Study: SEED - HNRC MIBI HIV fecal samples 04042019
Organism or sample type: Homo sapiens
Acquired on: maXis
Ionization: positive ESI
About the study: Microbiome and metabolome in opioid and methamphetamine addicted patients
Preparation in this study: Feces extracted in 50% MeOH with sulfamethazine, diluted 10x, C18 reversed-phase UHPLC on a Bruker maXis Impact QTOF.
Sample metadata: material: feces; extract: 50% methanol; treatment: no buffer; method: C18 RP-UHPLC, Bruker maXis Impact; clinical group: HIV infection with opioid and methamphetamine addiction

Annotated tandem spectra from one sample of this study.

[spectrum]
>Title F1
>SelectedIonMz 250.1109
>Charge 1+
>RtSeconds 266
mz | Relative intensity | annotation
120.0801 | 4 | C8H10N+
134.0450 | 47 | C5H4N5+
135.0465 | 3 | 
140.0263 | 2 | 
152.0566 | 4 | 
165.0212 | 15 | C6H5N4S+
167.0175 | 3 | 
182.0475 | 100 | C6H8N5S+
183.0496 | 13 | 
184.0415 | 8 | 
194.0462 | 6 | C7H8N5S+
250.1096 | 2 | precursor
Call: C11H16N5S+; most likely C11H15N5S as [M+H]+. No structure assigned.
Structure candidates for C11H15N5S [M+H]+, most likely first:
- 34% N-(3-methylbut-2-enyl)-2-methylsulfanyl-7H-purin-6-amine, CSc1nc(NCC=C(C)C)c2[nH]cnc2n1
- 66% not listed

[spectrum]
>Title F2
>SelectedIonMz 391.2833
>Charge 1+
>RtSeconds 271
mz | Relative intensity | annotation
93.0681 | 6 | 
105.0690 | 9 | C8H9+
107.0839 | 10 | C8H11+
119.0840 | 13 | C9H11+
133.0990 | 11 | C10H13+
145.0991 | 12 | C11H13+
147.1146 | 16 | C11H15+
157.0995 | 7 | C12H13+
159.1150 | 12 | C12H15+
161.1311 | 8 | C12H17+
173.1309 | 10 | C13H17+
175.1468 | 6 | C13H19+
199.1458 | 11 | C15H19+
207.1355 | 11 | C13H19O2+
213.1620 | 19 | C16H21+
215.1765 | 7 | C16H23+
241.1933 | 8 | C18H25+
261.1830 | 7 | C17H25O2+
319.2404 | 11 | C24H31+
337.2516 | 18 | C24H33O+
355.2619 | 100 | C24H35O2+
356.2653 | 24 | 
Call: Neutral formula C24H40O5 ([M+H-H2O]+); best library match cholic acid, SMILES CC(CCC(=O)O)C1CCC2C3C(O)CC4CC(O)CCC4(C)C3CC(O)C12C.

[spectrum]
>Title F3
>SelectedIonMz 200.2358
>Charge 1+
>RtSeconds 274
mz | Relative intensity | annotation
85.0985 | 1 | 
114.1269 | 1 | C7H16N+
116.1418 | 21 | C7H18N+
117.1448 | 2 | 
200.2359 | 100 | precursor
Call: Ion formula C13H30N+; adduct and structure open.

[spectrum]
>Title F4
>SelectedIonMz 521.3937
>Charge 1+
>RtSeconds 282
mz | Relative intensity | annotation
84.0806 | 10 | C5H10N+
105.0682 | 5 | 
128.0693 | 5 | C6H10NO2+
129.1011 | 25 | C6H13N2O+
130.0839 | 20 | C6H12NO2+
130.1046 | 5 | 
147.1118 | 37 | C6H15N2O2+
148.0579 | 6 | 
161.1314 | 5 | C12H17+
211.1462 | 6 | C16H19+
229.1578 | 6 | C16H21O+
257.1898 | 5 | C18H25O+
297.2224 | 5 | 
321.2558 | 19 | 
322.2594 | 6 | 
339.2646 | 21 | 
485.3741 | 100 | 
486.3777 | 37 | 
503.3826 | 87 | C30H51N2O4+
504.3852 | 28 | 
505.3961 | 5 | 
521.3940 | 90 | precursor
Call: [M+H]+, C30H52N2O5, CC(CCC(=O)NC(CCCCN)C(=O)O)C1CCC2C3CCC4CC(O)CCC4(C)C3CC(O)C12C, Lys-DCA [level 2] The spectrum does not separate it from Lys-CDCA (CC(CCC(=O)NC(CCCCN)C(=O)O)C1CCC2C3C(O)CC4CC(O)CCC4(C)C3CCC12C).

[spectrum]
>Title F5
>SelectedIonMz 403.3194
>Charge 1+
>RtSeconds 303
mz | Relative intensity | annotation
135.1157 | 16 | C10H15+
145.0992 | 29 | C11H13+
147.1145 | 21 | C11H15+
149.1314 | 17 | C11H17+
159.1155 | 29 | C12H15+
161.1300 | 17 | C12H17+
171.1149 | 29 | C13H15+
173.1307 | 19 | C13H17+
187.1464 | 19 | C14H19+
199.1449 | 25 | C15H19+
201.1619 | 16 | C15H21+
213.1624 | 28 | C16H21+
215.1775 | 16 | C16H23+
227.1772 | 32 | C17H23+
241.1936 | 20 | C18H25+
253.1936 | 37 | 
255.2079 | 22 | C19H27+
281.2237 | 17 | 
349.2898 | 16 | 
367.3001 | 20 | 
385.3083 | 100 | C26H41O2+
386.3122 | 38 | 
Call: Level 2: C26H46O5 | [M+H-2H2O]+ | CC(CCC(O)CCO)C1CCC2C3C(O)CC4CC(O)CCC4(C)C3CC(O)C12C

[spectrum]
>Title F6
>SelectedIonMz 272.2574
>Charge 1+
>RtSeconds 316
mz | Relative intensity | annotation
86.0595 | 12 | C4H8NO+
88.0756 | 6 | C4H10NO+
100.0746 | 27 | C5H10NO+
101.0778 | 5 | 
254.2457 | 100 | C16H32NO+
255.2508 | 15 | 
256.2603 | 4 | 
270.3132 | 4 | 
272.2563 | 14 | precursor
Call: C16H34NO2+; most likely C16H33NO2 as [M+H]+. No structure assigned.
Structure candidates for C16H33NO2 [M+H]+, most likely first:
- 11% CCCCCCCCCCCCN1CCOC(O)C1 (in silico)
- 89% not listed

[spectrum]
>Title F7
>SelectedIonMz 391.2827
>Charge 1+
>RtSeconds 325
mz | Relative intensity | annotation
107.0844 | 18 | C8H11+
119.0842 | 23 | C9H11+
121.1002 | 22 | C9H13+
133.0993 | 32 | C10H13+
145.0999 | 28 | C11H13+
147.1155 | 62 | C11H15+
149.1317 | 21 | C11H17+
159.1153 | 30 | C12H15+
161.1312 | 56 | C12H17+
173.1315 | 20 | C13H17+
199.1460 | 35 | C15H19+
201.1622 | 40 | C15H21+
213.1618 | 23 | C16H21+
215.1780 | 63 | C16H23+
309.2558 | 71 | C23H33+
310.2581 | 21 | 
327.2679 | 76 | C23H35O+
337.2519 | 39 | C24H33O+
338.2549 | 19 | 
355.2625 | 100 | C24H35O2+
356.2671 | 29 | 
373.2734 | 24 | C24H37O3+
Call: Neutral formula C24H38O4 ([M+H]+); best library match 12-Ketolithocholic acid, SMILES CC(CCC(=O)O)C1CCC2C3CCC4CC(O)CCC4(C)C3CC(=O)C12C.

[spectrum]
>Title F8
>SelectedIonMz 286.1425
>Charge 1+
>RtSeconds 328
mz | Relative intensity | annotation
112.0744 | 3 | C6H10NO+ (piece *C(=O)N1CCCCC1)
115.0526 | 21 | C9H7+
116.0565 | 2 | 
131.0482 | 3 | 
135.0423 | 32 | C8H7O2+
136.0458 | 2 | 
143.0475 | 22 | C10H7O+
144.0512 | 2 | 
151.0979 | 3 | 
159.0423 | 6 | C10H7O2+
171.0424 | 22 | C11H7O2+
172.0463 | 3 | 
173.0580 | 9 | C11H9O2+ (piece *C=CC=Cc1ccc2c(c1)OCO2)
201.0533 | 100 | C12H9O3+ (piece *C(=O)C=CC=Cc1ccc2c(c1)OCO2)
202.0561 | 12 | 
286.1428 | 12 | precursor
Call: Putatively Piperine (C17H19NO3, [M+H]+): O=C(C=CC=Cc1ccc2c(c1)OCO2)N1CCCCC1

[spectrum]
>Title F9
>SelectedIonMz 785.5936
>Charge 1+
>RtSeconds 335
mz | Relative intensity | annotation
135.1153 | 4 | 
147.1148 | 2 | 
161.1309 | 3 | 
215.1779 | 3 | 
221.1524 | 2 | 
247.1672 | 3 | 
309.2566 | 18 | C23H33+
310.2596 | 5 | 
321.2557 | 3 | 
337.2517 | 7 | C24H33O+
339.2674 | 16 | C24H35O+
340.2711 | 5 | 
355.2623 | 29 | C24H35O2+
356.2652 | 9 | 
357.2777 | 100 | C24H37O2+
358.2809 | 27 | 
359.2845 | 3 | 
373.2724 | 39 | C24H37O3+
374.2760 | 12 | 
375.2861 | 9 | C24H39O3+
391.2831 | 20 | C24H39O4+
392.2866 | 6 | 
Call: Ion formula C48H81O8+; adduct and structure open. Likely class: Steroids and steroid derivatives.
Structure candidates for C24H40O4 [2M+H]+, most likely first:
- 30% Deoxycholic acid, CC(CCC(=O)O)C1CCC2C3CCC4CC(O)CCC4(C)C3CC(O)C12C
- 13% ChenoDeoxyCholic acid, CC(CCC(=O)O)C1CCC2C3C(O)CC4CC(O)CCC4(C)C3CCC12C
- 5% Hyodeoxycholic acid, CC(CCC(=O)O)C1CCC2C3CC(O)C4CC(O)CCC4(C)C3CCC12C
- 4% CC(CCC(=O)O)C1CCC2C3CCC4CC(O)CCC4(C)C3C(O)CC12C
- 3% 1beta,3alpha-Dihydroxy-5beta-cholan-24-oic Acid, CC(CCC(=O)O)C1CCC2C3CCC4CC(O)CC(O)C4(C)C3CCC12C
- 45% not listed

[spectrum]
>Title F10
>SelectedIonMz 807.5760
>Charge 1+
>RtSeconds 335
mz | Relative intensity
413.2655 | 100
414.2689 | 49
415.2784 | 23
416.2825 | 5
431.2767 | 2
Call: Ion formula C48H80NaO8+; adduct and structure open.
Structure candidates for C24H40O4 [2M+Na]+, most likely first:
- 12% ChenoDeoxyCholic acid, CC(CCC(=O)O)C1CCC2C3C(O)CC4CC(O)CCC4(C)C3CCC12C
- 9% Hyodeoxycholic acid, CC(CCC(=O)O)C1CCC2C3CC(O)C4CC(O)CCC4(C)C3CCC12C
- 7% CC(CCC(=O)O)C1CCC2C3CCC4CC(O)CCC4(C)C3C(O)CC12C
- 3% Isodeoxycholic acid, CC(CCC(=O)O)C1CCC2C3C(O)CC4CCCCC4(C)C3CC(O)C12C
- 69% not listed

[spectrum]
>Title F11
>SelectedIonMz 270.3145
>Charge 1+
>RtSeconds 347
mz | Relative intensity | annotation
85.0988 | 3 | 
95.0862 | 2 | 
102.1270 | 7 | C6H16N+
158.1876 | 14 | C10H24N+
184.2020 | 3 | 
186.2209 | 63 | C12H28N+
187.2234 | 11 | 
270.3142 | 100 | precursor
Call: Ion formula C18H40N+; adduct and structure open.

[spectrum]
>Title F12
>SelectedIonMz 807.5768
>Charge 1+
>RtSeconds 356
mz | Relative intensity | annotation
357.2776 | 4 | 
413.2661 | 32 | C26H37O4+
414.2691 | 9 | 
415.2817 | 100 | C26H39O4+
416.2847 | 27 | 
417.2897 | 3 | 
433.2922 | 9 | C26H41O5+
434.2967 | 2 | 
Call: Ion formula C48H80NaO8+; adduct and structure open.

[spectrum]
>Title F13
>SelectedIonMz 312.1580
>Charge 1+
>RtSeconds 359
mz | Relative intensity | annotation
103.0537 | 5 | C8H7+
112.0734 | 10 | C6H10NO+
131.0485 | 9 | C9H7O+
138.0891 | 3 | 
141.0686 | 67 | C11H9+
142.0705 | 8 | 
159.0400 | 3 | 
161.0590 | 3 | 
164.1030 | 6 | 
169.0628 | 100 | C12H9O+
170.0676 | 5 | 
197.0587 | 25 | C13H9O2+
198.0605 | 4 | 
199.0748 | 23 | C13H11O2+
200.0770 | 4 | 
225.0398 | 9 | 
227.0685 | 43 | C14H11O3+
228.0748 | 10 | 
Call: Ion formula C19H22NO3+; adduct and structure open.

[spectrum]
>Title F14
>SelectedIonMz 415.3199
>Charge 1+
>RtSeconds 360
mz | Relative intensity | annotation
85.0275 | 34 | 
105.0678 | 8 | C8H9+
107.0840 | 10 | C8H11+
119.0833 | 11 | C9H11+
133.0995 | 10 | C10H13+
145.0996 | 24 | C11H13+
147.1154 | 12 | C11H15+
157.0990 | 8 | C12H13+
159.1150 | 21 | C12H15+
161.1306 | 11 | C12H17+
171.1157 | 9 | C13H15+
173.1304 | 12 | C13H17+
199.1467 | 15 | C15H19+
213.1617 | 21 | C16H21+
227.1779 | 19 | C17H23+
241.1936 | 10 | C18H25+
254.2011 | 12 | 
255.2090 | 18 | C19H27+
289.2151 | 9 | C19H29O2+
315.2303 | 8 | C21H31O2+
397.3093 | 100 | C27H41O2+
398.3120 | 31 | 
Call: Neutral formula C27H46O5 ([M+H-2H2O]+); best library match trihydroxycholestanoic acid, SMILES OC1CCC2(C)C(C1)CC(O)C1C2CC(O)C2(C)C(C(C)CCCC(C)C(=O)O)CCC12.

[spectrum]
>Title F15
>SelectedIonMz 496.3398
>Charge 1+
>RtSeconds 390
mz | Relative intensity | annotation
86.0953 | 5 | C5H12N+
104.1056 | 25 | C5H14NO+
124.9980 | 5 | C2H6O4P+
184.0717 | 100 | C5H15NO4P+
185.0751 | 6 | 
258.1094 | 3 | 
313.2731 | 5 | 
478.3289 | 5 | 
496.3391 | 16 | precursor
Call: LPC 16:0, C24H50NO7P, [M+H]+; lysophosphatidylcholine by its class-specific fragments.

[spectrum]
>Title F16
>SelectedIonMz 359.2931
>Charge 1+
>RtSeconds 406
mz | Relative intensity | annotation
81.0695 | 15 | C6H9+
93.0686 | 22 | C7H9+
95.0847 | 47 | C7H11+
107.0843 | 53 | C8H11+
109.0995 | 39 | C8H13+
121.0991 | 51 | C9H13+
123.1146 | 21 | C9H15+
133.0985 | 15 | C10H13+
135.1154 | 100 | C10H15+
147.1133 | 32 | 
149.1309 | 55 | C11H17+
150.1348 | 17 | 
161.1292 | 19 | 
163.1452 | 25 | C12H19+
177.1264 | 19 | C12H17O+
177.1627 | 18 | C13H21+
189.1640 | 14 | 
195.1356 | 25 | C12H19O2+
203.1777 | 15 | C15H23+
209.1511 | 13 | C13H21O2+
249.1847 | 14 | C16H25O2+
359.2953 | 32 | precursor
Call: Ion formula C24H39O2+; adduct and structure open. Likely class: Steroids and steroid derivatives.

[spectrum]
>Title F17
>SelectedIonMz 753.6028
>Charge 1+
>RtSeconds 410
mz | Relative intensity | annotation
135.1151 | 7 | C10H15+
149.1308 | 11 | C11H17+
151.1100 | 3 | 
163.1461 | 9 | C12H19+
169.1207 | 3 | 
177.1620 | 7 | C13H21+
181.1207 | 4 | C11H17O2+
191.1774 | 3 | 
195.1363 | 10 | C12H19O2+
205.1568 | 3 | 
209.1517 | 6 | C13H21O2+
223.1676 | 4 | C14H23O2+
235.1670 | 3 | 
245.2247 | 4 | 
249.1832 | 7 | C16H25O2+
263.1992 | 7 | C17H27O2+
323.2719 | 12 | C24H35+
341.2825 | 18 | C24H37O+
342.2857 | 5 | 
359.2932 | 100 | C24H39O2+
360.2964 | 28 | 
361.2996 | 4 | 
Call: Ion formula C48H81O6+; adduct and structure open. Likely class: Steroids and steroid derivatives.

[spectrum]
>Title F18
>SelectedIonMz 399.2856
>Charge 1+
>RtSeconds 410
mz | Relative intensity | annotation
81.0691 | 25 | 
93.0692 | 26 | 
95.0846 | 53 | C7H11+
107.0842 | 52 | C8H11+
109.1000 | 53 | C8H13+
121.0998 | 49 | C9H13+
123.1142 | 24 | 
133.0995 | 39 | C10H13+
135.1147 | 100 | C10H15+
147.1145 | 28 | C11H15+
149.1304 | 89 | C11H17+
161.1307 | 27 | C12H17+
163.1464 | 56 | C12H19+
175.1461 | 28 | C13H19+
177.1627 | 26 | C13H21+
187.1468 | 28 | C14H19+
189.1611 | 27 | 
195.1358 | 26 | C12H19O2+
203.1766 | 27 | 
213.1631 | 37 | C16H21+
323.2722 | 72 | C24H35+
359.2914 | 78 | 
Call: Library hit: Lithocholic acid; C24H40O3; [M+Na]+; CC(CCC(=O)O)C1CCC2C3CCC4CC(O)CCC4(C)C3CCC12C.

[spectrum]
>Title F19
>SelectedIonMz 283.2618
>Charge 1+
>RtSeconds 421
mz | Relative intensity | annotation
69.0693 | 40 | C5H9+
79.0533 | 30 | C6H7+
81.0688 | 53 | C6H9+
83.0846 | 57 | C6H11+
93.0684 | 79 | C7H9+
95.0840 | 76 | C7H11+
97.0636 | 60 | C6H9O+
97.0996 | 62 | C7H13+
107.0838 | 64 | C8H11+
109.0994 | 56 | C8H13+
111.0787 | 37 | C7H11O+
121.0996 | 92 | C9H13+
125.0946 | 25 | C8H13O+
135.1150 | 100 | C10H15+
139.1105 | 24 | C9H15O+
149.1302 | 69 | C11H17+
153.1255 | 26 | C10H17O+
163.1464 | 46 | 
167.1419 | 18 | C11H19O+
177.1614 | 19 | 
191.1778 | 18 | 
247.2400 | 19 | C18H31+
Call: Ion formula C18H35O2+; adduct and structure open.

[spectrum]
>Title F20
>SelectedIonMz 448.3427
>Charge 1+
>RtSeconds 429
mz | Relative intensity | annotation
97.0995 | 4 | C7H13+
103.0524 | 7 | C8H7+
120.0793 | 100 | C8H10N+
121.0831 | 15 | 
131.0456 | 7 | 
136.0750 | 5 | C8H10NO+
166.0840 | 66 | C9H12NO2+
167.0878 | 10 | 
Call: Ion formula C27H46NO4+; adduct and structure open.

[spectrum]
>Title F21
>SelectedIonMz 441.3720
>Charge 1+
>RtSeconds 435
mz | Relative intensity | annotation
95.0850 | 70 | C7H11+
105.0679 | 35 | C8H9+
107.0840 | 50 | C8H11+
109.1000 | 40 | C8H13+
119.0840 | 49 | C9H11+
121.0997 | 47 | C9H13+
123.1142 | 33 | 
133.0996 | 56 | C10H13+
135.1153 | 65 | C10H15+
147.1156 | 55 | C11H15+
149.1317 | 55 | C11H17+
161.1307 | 66 | C12H17+
163.1461 | 100 | C12H19+
175.1476 | 73 | C13H19+
177.1626 | 31 | C13H21+
189.1620 | 56 | C14H21+
201.1620 | 65 | C15H21+
203.1774 | 80 | C15H23+
215.1777 | 57 | C16H23+
221.1877 | 36 | C15H25O+
229.1930 | 57 | C17H25+
423.3595 | 50 | C30H47O+
Call: Soyaspongenol C, C30H48O2, [M+H]+, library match (level 2). SMILES CC1(C)C=CC2(C)CCC3(C)C(=CCC4C5(C)CCC(O)C(C)(CO)C5CCC43C)C2C1

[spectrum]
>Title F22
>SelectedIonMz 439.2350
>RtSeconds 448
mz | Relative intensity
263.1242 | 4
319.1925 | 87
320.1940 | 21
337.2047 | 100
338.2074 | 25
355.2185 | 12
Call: Unassigned.

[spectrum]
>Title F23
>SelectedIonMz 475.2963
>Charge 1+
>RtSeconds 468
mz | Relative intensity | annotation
91.0537 | 3 | 
147.1173 | 4 | 
175.0128 | 3 | 
251.0457 | 96 | 
252.0456 | 7 | 
253.0455 | 3 | 
307.1077 | 100 | C16H20O4P+
308.1087 | 15 | 
325.1171 | 3 | 
363.1695 | 77 | C20H28O4P+
364.1747 | 22 | 
365.1750 | 5 | 
419.2268 | 5 | C24H36O4P+
Call: C28H44O4P+; most likely C28H43O4P as [M+H]+. No structure assigned.
Structure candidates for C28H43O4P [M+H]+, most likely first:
- 30% bis(2,4-ditert-butylphenyl) hydrogen phosphate, CC(C)(C)c1ccc(OP(=O)(O)Oc2ccc(C(C)(C)C)cc2C(C)(C)C)c(C(C)(C)C)c1
- 7% bis(2,6-ditert-butylphenyl) hydrogen phosphate, CC(C)(C)c1cccc(C(C)(C)C)c1OP(=O)(O)Oc1c(C(C)(C)C)cccc1C(C)(C)C
- 4% CC(C)(C)CC(C)(C)c1ccc(OP(=O)(O)Oc2ccc(C(C)(C)CC(C)(C)C)cc2)cc1
- 3% bis(3,5-ditert-butylphenyl) hydrogen phosphate, CC(C)(C)c1cc(OP(=O)(O)Oc2cc(C(C)(C)C)cc(C(C)(C)C)c2)cc(C(C)(C)C)c1
- 56% not listed

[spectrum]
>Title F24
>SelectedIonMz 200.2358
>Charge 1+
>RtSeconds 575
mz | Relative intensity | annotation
114.1259 | 9 | C7H16N+
116.1411 | 20 | C7H18N+
188.0376 | 4 | 
200.2354 | 100 | precursor
Call: Ion formula C13H30N+; adduct and structure open. Likely class: Organonitrogen compounds.

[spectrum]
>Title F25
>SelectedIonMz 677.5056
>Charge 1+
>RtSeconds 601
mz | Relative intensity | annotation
110.0209 | 2 | C3H5NNaO2+
128.0308 | 4 | C3H7NNaO3+
158.9629 | 1 | 
184.8855 | 2 | 
216.9222 | 2 | 
284.8072 | 4 | 
302.8073 | 2 | 
342.7730 | 2 | 
348.2478 | 3 | 
352.8003 | 2 | 
435.2806 | 14 | C22H40N2NaO5+
436.2877 | 5 | 
538.5204 | 4 | 
590.4754 | 11 | C36H64NO5+
591.4752 | 3 | 
592.4802 | 2 | 
659.5017 | 3 | 
660.5059 | 2 | 
677.5064 | 100 | precursor
Call: C37H70N2NaO7+; most likely C37H70N2O7 as [M+Na]+. No structure assigned.
Structure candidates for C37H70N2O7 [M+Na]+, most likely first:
- 54% CC(C)CCCCCCCCCCCC(=O)OC(CCCCCCCCCCCC(C)C)CC(=O)NCC(=O)NC(CO)C(=O)O
- 9% NAGlySer 15:0/17:0, CCCCCCCCCCCCCCC(=O)OC(CCCCCCCC)CCCCCCCC(=O)NCC(=O)NC(CO)C(=O)O
- 6% CCCC(C)CCCCCCCCCC(CC(=O)NCC(=O)NC(CO)C(=O)O)OC(=O)CCCCCCCCCCCC(C)C
- 31% not listed

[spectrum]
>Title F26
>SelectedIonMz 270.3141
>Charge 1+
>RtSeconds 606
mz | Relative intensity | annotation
102.1265 | 6 | C6H16N+
184.2035 | 7 | C12H26N+
186.2200 | 37 | C12H28N+
187.2218 | 6 | 
254.2471 | 10 | 
270.3129 | 100 | precursor
Call: Ion formula C18H40N+; adduct and structure open.

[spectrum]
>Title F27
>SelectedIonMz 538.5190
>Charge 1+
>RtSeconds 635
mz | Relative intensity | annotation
252.2670 | 11 | C17H34N+
253.2689 | 3 | 
264.2672 | 100 | C18H34N+
265.2698 | 20 | 
282.2776 | 17 | C18H36NO+
283.2817 | 4 | 
520.5102 | 2 | 
Call: Cer 18:1;O2/16:0, C34H67NO3, [M+H]+; ceramide by its class-specific fragments.
